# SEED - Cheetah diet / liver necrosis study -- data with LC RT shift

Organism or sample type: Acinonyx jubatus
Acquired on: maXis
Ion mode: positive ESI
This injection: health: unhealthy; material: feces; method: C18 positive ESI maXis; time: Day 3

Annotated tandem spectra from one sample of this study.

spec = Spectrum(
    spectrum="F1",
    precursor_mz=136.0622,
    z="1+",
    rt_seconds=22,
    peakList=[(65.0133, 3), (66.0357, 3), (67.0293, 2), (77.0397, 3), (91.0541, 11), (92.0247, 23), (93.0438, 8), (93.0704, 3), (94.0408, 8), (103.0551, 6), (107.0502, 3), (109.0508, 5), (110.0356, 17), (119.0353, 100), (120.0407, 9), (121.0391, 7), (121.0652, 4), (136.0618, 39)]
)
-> The ion is C5H6N5+.
Assigned peaks: 136.0618 C5H6N5+ (precursor) | 119.0353 C5H3N4+ | 109.0508 C4H5N4+ | 94.0408 C4H4N3+ | 92.0247 C4H2N3+

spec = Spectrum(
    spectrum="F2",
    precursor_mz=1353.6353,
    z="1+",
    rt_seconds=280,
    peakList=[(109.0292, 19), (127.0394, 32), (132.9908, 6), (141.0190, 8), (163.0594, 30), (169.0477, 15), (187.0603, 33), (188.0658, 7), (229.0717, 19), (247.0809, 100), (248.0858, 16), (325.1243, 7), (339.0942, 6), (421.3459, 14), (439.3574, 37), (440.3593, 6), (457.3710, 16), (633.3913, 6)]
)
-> The ion is C63H101O31+.
Assigned peaks: 439.3574 C30H47O2+ | 421.3459 C30H45O+ | 247.0809 C10H15O7+ | 229.0717 C10H13O6+ | 187.0603 C8H11O5+ | 163.0594 C6H11O5+ | 141.0190 C6H5O4+ | 127.0394 C6H7O3+ | 109.0292 C6H5O2+

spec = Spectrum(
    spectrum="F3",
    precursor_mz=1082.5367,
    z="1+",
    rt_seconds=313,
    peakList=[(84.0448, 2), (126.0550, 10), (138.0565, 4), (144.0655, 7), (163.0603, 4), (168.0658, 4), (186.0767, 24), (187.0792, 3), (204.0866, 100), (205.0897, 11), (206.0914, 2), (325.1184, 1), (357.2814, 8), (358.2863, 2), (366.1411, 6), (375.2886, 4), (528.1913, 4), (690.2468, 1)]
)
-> The ion is C50H84NO24+. Another ion of the same compound would help confirm this.
Assigned peaks: 375.2886 C24H39O3+ | 204.0866 C8H14NO5+ | 186.0767 C8H12NO4+ | 144.0655 C6H10NO3+ | 126.0550 C6H8NO2+

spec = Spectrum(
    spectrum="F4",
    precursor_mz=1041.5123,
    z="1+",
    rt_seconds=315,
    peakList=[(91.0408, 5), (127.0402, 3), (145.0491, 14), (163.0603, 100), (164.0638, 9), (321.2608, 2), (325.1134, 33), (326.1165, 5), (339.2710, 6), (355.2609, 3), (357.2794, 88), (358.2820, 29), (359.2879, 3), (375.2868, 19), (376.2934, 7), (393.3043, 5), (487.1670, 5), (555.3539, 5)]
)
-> The ion is C48H81O24+.
Assigned peaks: 487.1670 C18H31O15+ | 357.2794 C24H37O2+ | 325.1134 C12H21O10+ | 163.0603 C6H11O5+ | 145.0491 C6H9O4+
